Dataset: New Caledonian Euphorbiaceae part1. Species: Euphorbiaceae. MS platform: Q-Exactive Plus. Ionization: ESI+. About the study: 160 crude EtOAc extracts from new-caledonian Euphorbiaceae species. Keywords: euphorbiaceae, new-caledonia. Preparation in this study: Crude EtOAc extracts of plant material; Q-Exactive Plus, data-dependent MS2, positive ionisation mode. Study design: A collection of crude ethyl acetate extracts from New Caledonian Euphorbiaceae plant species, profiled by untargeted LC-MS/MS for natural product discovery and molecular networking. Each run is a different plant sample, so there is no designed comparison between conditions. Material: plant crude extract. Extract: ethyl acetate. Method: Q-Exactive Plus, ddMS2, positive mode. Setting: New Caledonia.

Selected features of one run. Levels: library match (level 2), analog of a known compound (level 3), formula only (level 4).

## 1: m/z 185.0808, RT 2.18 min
m/z 110.0365 [0.05] 125.0598 [0.46] [C7H9O2+ (C2H4O2 lost)] 139.0389 [0.04] [C7H7O3+ (C2H6O lost)] 141.0547 [0.02] 153.0545 [1.00] [C8H9O3+ (CH4O lost)] 154.0624 [0.35] [C8H10O3+•] 169.0494 [0.10] 170.0571 [0.08] 185.0807 [0.21] [C9H13O4+ precursor]
-> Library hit: 3,4,5-Trimethoxyphenol; C9H12O4; [M+H]+; c1(O)cc(OC)c(OC)c(OC)c1. Class: Phenols.

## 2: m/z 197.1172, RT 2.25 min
m/z 93.0703 [0.12] [C7H9+] 107.0858 [0.42] [C8H11+ (C3H6O3 lost)] 121.0649 [0.05] [C8H9O+ (C3H8O2 lost)] 133.1012 [0.37] 135.1168 [0.51] 151.1116 [0.05] [C10H15O+ (CH2O2 lost)] 161.0960 [0.31] [C11H13O+ (2 H2O lost)] 179.1066 [1.00] [C11H15O2+ (H2O lost)] 180.1099 [0.06] 197.1171 [0.44] [C11H17O3+ precursor]
-> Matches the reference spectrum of Loliolide. Formula C11H16O3, ion [M+H]+, structure CC1(C)CC(O)CC2(C)OC(=O)C=C12. Compound class: Benzofurans.

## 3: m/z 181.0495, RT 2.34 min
m/z 65.0392 [0.11] [C5H5+] 67.0549 [0.06] [C5H7+] 85.0289 [0.10] [C4H5O2+ (C5H4O2 lost)] 97.0652 [0.05] [C6H9O+ (C3O3 lost)] 110.0365 [0.07] [C6H6O2+•] 125.0599 [0.06] [C7H9O2+ (C2O2 lost)] 142.0262 [0.05] [C6H6O4+•] 153.0546 [0.11] [C8H9O3+ (CO lost)] 171.0652 [0.21] 181.0495 [1.00] [C9H9O4+ precursor]
-> Putatively Syringic acid (C9H10O5, [M+H-H2O]+): COc1cc(C(=O)O)cc(OC)c1O. Belongs to Benzene and substituted derivatives.

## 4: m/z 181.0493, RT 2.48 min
m/z 65.0392 [0.13] [C5H5+] 67.0548 [0.05] [C5H7+] 85.0288 [0.09] [C4H5O2+ (C5H4O2 lost)] 93.0339 [0.05] [C6H5O+ (C3H4O3 lost)] 97.0651 [0.06] [C6H9O+ (C3O3 lost)] 110.0363 [0.07] [C6H6O2+•] 125.0597 [0.05] [C7H9O2+ (C2O2 lost)] 153.0546 [0.12] [C8H9O3+ (CO lost)] 171.0650 [0.21] 181.0493 [1.00] [C9H9O4+ precursor]
-> Level 2: Syringic acid | C9H10O5 | [M+H-H2O]+ | c1c(C(=O)O)cc(OC)c(O)c1OC. (Benzene and substituted derivatives)

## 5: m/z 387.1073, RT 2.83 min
m/z 130.0409 [0.20] [C9H6O+•] 131.0491 [0.65] [C9H7O+] 145.0646 [0.29] [C10H9O+] 147.0438 [0.22] [C9H7O2+] 150.0674 [0.17] [C9H10O2+•] 161.0593 [0.14] [C10H9O2+] 162.0672 [1.00] [C10H10O2+•] 207.0285 [0.45] [C10H7O5+] 209.0442 [0.18] [C10H9O5+] 337.0701 [0.40] [C19H13O6+ (CH6O2 lost)]
-> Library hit: Cleomiscosin A; C20H18O8; [M+H]+; COc1cc(C2Oc3c(OC)cc4ccc(=O)oc4c3OC2CO)ccc1O. (Lignans, neolignans and related compounds > Coumarinolignans)

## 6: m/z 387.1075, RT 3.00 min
m/z 130.0410 [0.20] [C9H6O+•] 131.0491 [0.62] [C9H7O+] 137.0595 [0.26] [C8H9O2+] 145.0646 [0.28] [C10H9O+] 147.0438 [0.14] [C9H7O2+] 151.0390 [0.18] [C8H7O3+] 162.0673 [1.00] [C10H10O2+•] 207.0283 [0.28] [C10H7O5+] 209.0444 [0.13] [C10H9O5+] 337.0699 [0.42] [C19H13O6+ (CH6O2 lost)]
-> Neutral formula C20H18O8 ([M+H]+); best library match Cleomiscosin A, SMILES COc1cc(C2Oc3c(OC)cc4ccc(=O)oc4c3OC2CO)ccc1O. (Lignans, neolignans and related compounds > Coumarinolignans)

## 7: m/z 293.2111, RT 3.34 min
m/z 67.0548 [0.59] [C5H7+] 69.0705 [0.39] [C5H9+] 81.0703 [1.00] [C6H9+] 93.0703 [0.48] [C7H9+] 95.0858 [0.57] [C7H11+] 105.0702 [0.45] [C8H9+] 107.0858 [0.74] [C8H11+] 119.0857 [0.45] [C9H11+] 133.1012 [0.55] 275.2005 [0.48] [C18H27O2+ (H2O lost)]
-> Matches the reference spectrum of FA 18:3;O2: C18H30O4, ion [M+H-H2O]+. Only the carbons, unsaturation and extra oxygens of the chain are known. Class: fatty acid.

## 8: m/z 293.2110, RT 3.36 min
m/z 67.0548 [0.53] [C5H7+] 81.0703 [1.00] [C6H9+] 93.0702 [0.57] [C7H9+] 95.0858 [0.54] [C7H11+] 105.0699 [0.44] [C8H9+] 107.0857 [0.66] [C8H11+] 119.0857 [0.45] [C9H11+] 121.1012 [0.48] 133.1011 [0.51] 275.2000 [0.66] [C18H27O2+ (H2O lost)]
-> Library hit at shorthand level: FA 18:2;O3 | C18H32O5 | [M+H-2H2O]+. The places of the oxygens and of any double bond are not determined. Class: fatty acid.

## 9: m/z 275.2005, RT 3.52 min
m/z 81.0703 [0.31] [C6H9+] 95.0858 [0.44] [C7H11+] 105.0700 [0.36] [C8H9+] 107.0858 [0.30] [C8H11+] 119.0858 [0.34] [C9H11+] 133.1010 [0.37] 147.1165 [0.43] 161.1323 [0.31] [C12H17+] 257.1896 [0.73] [C18H25O+ (H2O lost)] 275.2006 [1.00] [C18H27O2+ precursor]
-> Formula C18H26O2, ion [M+H]+. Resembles (5alpha)-Estrane-3,17-dione (CC12CCC3C4CCC(=O)CC4CCC3C1CCC2=O) but not peak for peak; possibly an isomer. Belongs to Steroids and steroid derivatives.

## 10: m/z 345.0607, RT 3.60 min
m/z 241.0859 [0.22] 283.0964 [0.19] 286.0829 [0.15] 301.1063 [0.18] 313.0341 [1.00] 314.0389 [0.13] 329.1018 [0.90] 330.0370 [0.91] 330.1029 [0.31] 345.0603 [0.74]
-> No confident match or formula.

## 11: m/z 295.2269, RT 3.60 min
m/z 67.0549 [0.90] [C5H7+] 69.0705 [0.62] [C5H9+] 81.0703 [1.00] [C6H9+] 83.0861 [0.76] [C6H11+] 93.0702 [0.88] [C7H9+] 95.0858 [0.84] [C7H11+] 107.0859 [0.55] [C8H11+] 109.1014 [0.57] [C8H13+] 111.0806 [0.83] 121.1013 [0.54]
-> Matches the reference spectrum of FA 18:3;O: C18H30O3, ion [M+H]+. Belongs to fatty acid.

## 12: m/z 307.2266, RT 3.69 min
m/z 95.0858 [0.90] [C7H11+] 107.0857 [1.00] [C8H11+] 109.1013 [0.64] [C8H13+] 121.1015 [0.54] 135.1166 [0.73] 137.0958 [0.61] 147.1167 [0.71] 243.2107 [0.87] [C18H27+ (CH2O2 + H2O lost)] 289.2152 [0.53] 293.0690 [0.53]
-> C19H30O3, [M+H]+: Oxandrolone or an isomer (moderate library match). CC12COC(=O)CC1CCC1C2CCC2(C)C1CCC2(C)O. (Lipids and lipid-like molecules / Steroids and steroid derivatives)

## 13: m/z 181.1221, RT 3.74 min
m/z 81.0703 [0.04] [C6H9+] 93.0702 [0.04] [C7H9+ (C4H8O2 lost)] 95.0858 [0.08] [C7H11+ (C4H6O2 lost)] 107.0858 [0.13] [C8H11+ (C3H6O2 lost)] 121.1013 [0.10] 135.1167 [0.30] 139.0753 [0.06] [C8H11O2+ (C3H6 lost)] 145.1010 [0.06] [C11H13+ (2 H2O lost)] 163.1115 [0.25] [C11H15O+ (H2O lost)] 181.1221 [1.00] [C11H17O2+ precursor]
-> Putatively Dihydroactinidiolide (C11H16O2, [M+H]+): CC1(C)CCCC2(C)OC(=O)C=C12. Class: Organoheterocyclic compounds / Benzofurans.

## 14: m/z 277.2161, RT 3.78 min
m/z 81.0703 [0.47] [C6H9+] 93.0702 [0.39] [C7H9+] 95.0858 [0.45] [C7H11+] 107.0857 [0.42] [C8H11+] 109.1014 [0.47] [C8H13+] 121.1013 [0.31] 123.1169 [0.57] 135.1167 [0.31] 259.2055 [0.34] [C18H27O+ (H2O lost)] 277.2159 [1.00] [C18H29O2+ precursor]
-> Level 3: C18H28O2 | [M+H]+ | FA 18:4 or isomer. Class: fatty acid.

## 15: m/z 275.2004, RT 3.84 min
m/z 81.0703 [0.42] [C6H9+] 95.0858 [0.36] [C7H11+] 105.0701 [0.64] [C8H9+] 119.0856 [0.66] [C9H11+] 133.1011 [1.00] 145.1009 [0.33] [C11H13+] 147.1166 [0.77] 173.1325 [0.34] [C13H17+] 229.1950 [0.36] [C17H25+ (CH2O2 lost)] 275.2001 [0.73] [C18H27O2+ precursor]
-> FA 18:4;O, C18H28O3, [M+H-H2O]+ (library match). Belongs to fatty acid.

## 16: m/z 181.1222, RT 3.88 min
m/z 55.0549 [0.21] [C4H7+] 93.0702 [0.20] [C7H9+ (C4H8O2 lost)] 107.0857 [0.33] [C8H11+ (C3H6O2 lost)] 111.0442 [1.00] [C6H7O2+ (C5H10 lost)] 125.0597 [0.32] [C7H9O2+ (C4H8 lost)] 135.0804 [0.22] [C9H11O+ (C2H6O lost)] 135.1167 [0.34] 145.1011 [0.22] [C11H13+ (2 H2O lost)] 163.1115 [0.31] [C11H15O+ (H2O lost)] 181.1221 [0.65] [C11H17O2+ precursor]
-> Formula C11H16O2 ([M+H]+), rings plus double bonds: 4. No structure assigned.

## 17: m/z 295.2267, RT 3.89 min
m/z 55.0185 [0.60] 64.0356 [0.70] 67.0548 [0.87] [C5H7+] 69.0703 [0.60] [C5H9+] 81.0703 [1.00] [C6H9+] 93.0702 [0.67] [C7H9+] 95.0857 [0.94] [C7H11+] 109.1013 [0.62] [C8H13+] 111.0805 [0.82] 123.0805 [0.62] [C8H11O+]
-> Tentative: FA 18:3;O (C18H30O3, [M+H]+). (fatty acid)

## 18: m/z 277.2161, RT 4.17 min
m/z 67.0548 [0.54] [C5H7+] 79.0547 [0.50] [C6H7+] 81.0704 [0.78] [C6H9+] 93.0702 [1.00] [C7H9+] 95.0859 [0.69] [C7H11+] 107.0858 [0.78] [C8H11+] 119.0856 [0.40] [C9H11+] 121.1012 [0.62] 135.1167 [0.65] 277.2158 [0.72] [C18H29O2+ precursor]
-> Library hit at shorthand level: FA 18:4 | C18H28O2 | [M+H]+. The chain is known only by its carbons and double bonds. (fatty acid)

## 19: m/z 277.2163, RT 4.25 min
m/z 67.0547 [0.52] [C5H7+] 81.0703 [0.81] [C6H9+] 93.0703 [0.76] [C7H9+] 95.0858 [1.00] [C7H11+] 107.0858 [0.71] [C8H11+] 109.1013 [0.62] [C8H13+] 121.1013 [0.69] 135.1168 [0.70] 147.1168 [0.50] 277.2159 [0.48] [C18H29O2+ precursor]
-> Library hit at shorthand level: FA 18:4 | C18H28O2 | [M+H]+. Belongs to fatty acid.

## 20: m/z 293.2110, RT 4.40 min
m/z 55.0549 [0.60] [C4H7+] 67.0548 [0.57] [C5H7+] 79.0547 [0.52] [C6H7+] 81.0703 [0.57] [C6H9+] 95.0494 [1.00] [C6H7O+] 107.0492 [0.67] [C7H7O+] 107.0857 [0.69] [C8H11+] 137.0961 [0.49] [C9H13O+] 149.0959 [0.99] [C10H13O+] 163.1116 [0.51] [C11H15O+]
-> FA 18:3;O2, C18H30O4, [M+H-H2O]+ (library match). Class: fatty acid.

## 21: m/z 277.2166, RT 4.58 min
m/z 67.0549 [0.39] [C5H7+] 79.0548 [0.40] [C6H7+] 81.0705 [0.58] [C6H9+] 93.0704 [1.00] [C7H9+] 95.0860 [0.57] [C7H11+] 107.0860 [0.72] [C8H11+] 121.1014 [0.68] 135.1171 [0.74] 149.1326 [0.35] [C11H17+] 277.2168 [0.39] [C18H29O2+ precursor]
-> C18H28O2, seen as [M+H]+: FA 18:4. Double-bond position and branching are not determined. Belongs to fatty acid.

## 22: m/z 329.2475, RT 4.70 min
m/z 95.0858 [0.65] [C7H11+] 109.1013 [0.42] [C8H13+] 145.1012 [0.54] [C11H13+] 161.1324 [0.46] [C12H17+] 173.1324 [0.56] [C13H17+] 185.1324 [0.47] [C14H17+] 187.1484 [0.41] [C14H19+] 199.1478 [0.54] [C15H19+] 213.1636 [0.58] 269.2261 [1.00] [C20H29+ (C2H4O2 lost)]
-> C22H32O2, [M+H]+: FA 22:6 or an isomer (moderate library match). Compound class: fatty acid.

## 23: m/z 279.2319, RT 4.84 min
m/z 67.0548 [0.72] [C5H7+] 71.0861 [0.36] [C5H11+] 81.0704 [1.00] [C6H9+] 85.1016 [0.38] [C6H13+] 93.0703 [0.17] [C7H9+] 95.0859 [0.88] [C7H11+] 99.0808 [0.24] [C6H11O+] 109.1014 [0.35] [C8H13+] 113.0963 [0.27] [C7H13O+] 147.1167 [0.18]
-> FA 18:2;O, C18H32O3, [M+H-H2O]+ (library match). (fatty acid)

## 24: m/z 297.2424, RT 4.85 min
m/z 63.9722 [0.20] 67.0549 [0.24] [C5H7+] 71.0861 [1.00] [C5H11+] 81.0704 [0.39] [C6H9+] 85.1017 [0.24] [C6H13+] 93.0704 [0.16] [C7H9+] 95.0859 [0.35] [C7H11+] 99.0808 [0.68] [C6H11O+] 113.0965 [0.18] [C7H13O+] 147.1169 [0.38]
-> C18H34O4, seen as [M+H-H2O]+: FA 18:1;O2. Only the carbons, unsaturation and extra oxygens of the chain are known. (fatty acid)

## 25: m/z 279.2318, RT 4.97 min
m/z 67.0548 [0.78] [C5H7+] 69.0704 [0.27] [C5H9+] 81.0703 [1.00] [C6H9+] 93.0702 [0.22] [C7H9+] 95.0858 [0.81] [C7H11+] 107.0857 [0.18] [C8H11+] 109.1013 [0.38] [C8H13+] 121.1011 [0.16] 123.1169 [0.20] 137.1324 [0.16] [C10H17+]
-> Lipid FA 18:2;O (C18H32O3, [M+H-H2O]+), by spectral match. Only the carbons, unsaturation and extra oxygens of the chain are known. Compound class: fatty acid.

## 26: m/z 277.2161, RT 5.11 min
m/z 67.0547 [0.42] [C5H7+] 79.0547 [0.49] [C6H7+] 81.0703 [0.54] [C6H9+] 93.0702 [1.00] [C7H9+] 95.0858 [0.52] [C7H11+] 107.0857 [0.71] [C8H11+] 121.1012 [0.67] 135.1167 [0.61] 149.1323 [0.32] [C11H17+] 277.2159 [0.35] [C18H29O2+ precursor]
-> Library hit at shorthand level: FA 18:3;O | C18H30O3 | [M+H-H2O]+. Compound class: fatty acid.

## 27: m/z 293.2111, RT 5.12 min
m/z 69.0704 [0.17] [C5H9+] 81.0703 [0.24] [C6H9+] 93.0703 [0.20] [C7H9+] 95.0859 [0.21] [C7H11+] 105.0701 [0.20] [C8H9+] 133.1011 [0.20] 147.1169 [0.19] 151.1118 [0.23] [C10H15O+] 275.2003 [0.40] [C18H27O2+ (H2O lost)] 293.2108 [1.00] [C18H29O3+ precursor]
-> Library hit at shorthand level: FA 18:2;O3 | C18H32O5 | [M+H-2H2O]+. Compound class: fatty acid.

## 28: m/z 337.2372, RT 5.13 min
m/z 67.0548 [0.45] [C5H7+] 69.0704 [0.32] [C5H9+] 79.0547 [0.52] [C6H7+] 81.0703 [0.62] [C6H9+] 93.0702 [1.00] [C7H9+] 95.0859 [0.61] [C7H11+] 107.0858 [0.71] [C8H11+] 119.0855 [0.24] [C9H11+] 121.1013 [0.53] 135.1168 [0.40]
-> Putatively Prostaglandin H1 (C20H34O5, [M+H-H2O]+): OC(C=CC1C2CC(OO2)C1CCCCCCC(=O)O)CCCCC. Belongs to Lipids and lipid-like molecules / Fatty Acyls.

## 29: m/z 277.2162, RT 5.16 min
m/z 67.0547 [0.41] [C5H7+] 79.0546 [0.44] [C6H7+] 81.0703 [0.58] [C6H9+] 93.0702 [1.00] [C7H9+] 95.0858 [0.53] [C7H11+] 107.0857 [0.75] [C8H11+] 121.1012 [0.71] 135.1167 [0.87] 149.1323 [0.42] [C11H17+] 277.2164 [0.34] [C18H29O2+ precursor]
-> C18H30O3, seen as [M+H-H2O]+: FA 18:3;O. Compound class: fatty acid.

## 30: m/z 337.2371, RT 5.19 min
m/z 67.0547 [0.49] [C5H7+] 69.0706 [0.36] [C5H9+] 79.0547 [0.58] [C6H7+] 81.0703 [0.80] [C6H9+] 93.0702 [1.00] [C7H9+] 95.0859 [0.52] [C7H11+] 107.0857 [0.70] [C8H11+] 109.1014 [0.28] [C8H13+] 121.1012 [0.41] 135.1166 [0.35]
-> Level 2: Prostaglandin H1 | C20H34O5 | [M+H-H2O]+ | CCCCCC(O)C=CC1C2CC(OO2)C1CCCCCCC(=O)O. Belongs to Lipids and lipid-like molecules > Fatty Acyls.
